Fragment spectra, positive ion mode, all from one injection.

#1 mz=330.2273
strong (>30%): 259.1692 [C17H23O2+ (H9NO3 lost)] 277.1797 [C17H25O3+ (2 H2O + NH3 lost)]
medium (5-30%): 81.0705 [C6H9+] 83.0863 [C6H11+] 95.0498 [C6H7O+] 95.0860 [C7H11+] 99.0445 [C5H7O2+] 107.0860 [C8H11+] 121.0651 [C8H9O+] 123.0808 [C8H11O+] 131.0858 [C10H11+] 167.1068 [C10H15O2+] 175.0971 [C8H15O4+] 213.1124 [C11H17O4+] 217.1589 [C15H21O+] 231.1749 [C16H23O+ (CH9NO4 lost)] 241.1576 295.1895
Call: C17H32NO5+; most likely C17H28O5 as [M+NH4]+. No structure assigned. Eluted at 424 s.

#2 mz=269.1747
strong (>30%): 95.0862 [C7H11+] 97.0653 [C6H9O+] 99.0811 [C6H11O+] 105.0703 [C8H9+] 109.1015 [C8H13+] 123.0807 [C8H11O+] 131.0858 [C10H11+] 135.0806 [C9H11O+] 137.0960 [C9H13O+] 159.1166 [C12H15+] 173.1331 [C13H17+ (C2H8O4 lost)] 187.1482 [C14H19+ (CH6O4 lost)] 215.1429 [C15H19O+ (3 H2O lost)] 219.1375 233.1536 [C15H21O2+ (2 H2O lost)] 251.1646 [C15H23O3+ (H2O lost)]
medium (5-30%): 117.0704 161.0968
Call: Level 3: related to the [M+H]+ ion of Verrucarol, CC1=CC2OC3CC(O)C(C)(C2(CO)CC1)C31CO1, with +H2 (+2.0157 Da). (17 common, 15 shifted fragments) Ion C15H25O4+, neutral C15H24O4. Treat the relationship as a lead only. Eluted at 427 s.

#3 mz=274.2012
strong (>30%): 109.1015 [C8H13+] 137.0962 [C9H13O+] 175.1482 [C13H19+ (CH9NO4 lost)] 239.1640 [C14H23O3+ (H2O + NH3 lost)]
medium (5-30%): 81.0705 [C6H9+] 93.0704 [C7H9+] 95.0860 [C7H11+] 97.0652 [C6H9O+] 111.0444 [C6H7O2+] 121.1014 129.0548 [C6H9O3+] 147.0653 [C6H11O4+] 147.1169 [C11H15+] 155.1066 [C9H15O2+] 173.1171 [C9H17O3+] 177.1637 [C13H21+ (CH7NO4 lost)] 203.1430 [C14H19O+ (H9NO3 lost)] 221.1537 [C14H21O2+ (2 H2O + NH3 lost)]
Call: C14H28NO4+; most likely C14H24O4 as [M+NH4]+. No structure assigned. Eluted at 424 s.

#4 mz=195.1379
strong (>30%): 95.0496 [C6H7O+] 119.0858 [C9H11+ (C3H8O2 lost)] 135.1169 [C10H15+ (C2H4O2 lost)] 137.0961 [C9H13O+ (C3H6O lost)] 177.1274 [C12H17O+ (H2O lost)]
medium (5-30%): 79.0548 [C6H7+] 81.0705 [C6H9+] 91.0547 [C7H7+] 93.0704 [C7H9+] 97.0653 [C6H9O+ (C6H10O lost)] 107.0859 [C8H11+ (C4H8O2 lost)] 109.0651 [C7H9O+ (C5H10O lost)] 111.0807 [C7H11O+ (C5H8O lost)] 117.0702 [C9H9+ (C3H10O2 lost)] 133.1013 [C10H13+ (C2H6O2 lost)] 149.1326 [C11H17+ (CH2O2 lost)] 159.1169 [C12H15+ (2 H2O lost)] 195.1384 [C12H19O2+ (precursor)]
Call: Composition C12H19O2+; not identified further. Eluted at 424 s.

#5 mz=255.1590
strong (>30%): 167.1431 [C11H19O+ (C3H4O3 lost)] 237.1485 [C14H21O3+ (H2O lost)] 255.1590 [C14H23O4+ (precursor)]
medium (5-30%): 79.0548 [C6H7+] 81.0705 [C6H9+] 83.0498 [C5H7O+] 93.0704 [C7H9+] 95.0861 [C7H11+] 97.0653 [C6H9O+] 107.0859 [C8H11+] 113.0600 [C6H9O2+] 125.0599 [C7H9O2+] 149.1326 [C11H17+] 173.1325 [C13H17+ (CH6O4 lost)] 181.1585 [C12H21O+ (C2H2O3 lost)] 201.1275 [C14H17O+ (3 H2O lost)] 209.1537 [C13H21O2+ (CH2O2 lost)] 219.1380 [C14H19O2+ (2 H2O lost)]
Call: Composition C14H23O4+; not identified further. Eluted at 419 s.

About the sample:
MS platform: Q Exactive
Study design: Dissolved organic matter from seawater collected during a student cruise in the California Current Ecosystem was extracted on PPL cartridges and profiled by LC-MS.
Run type: blank
Dataset: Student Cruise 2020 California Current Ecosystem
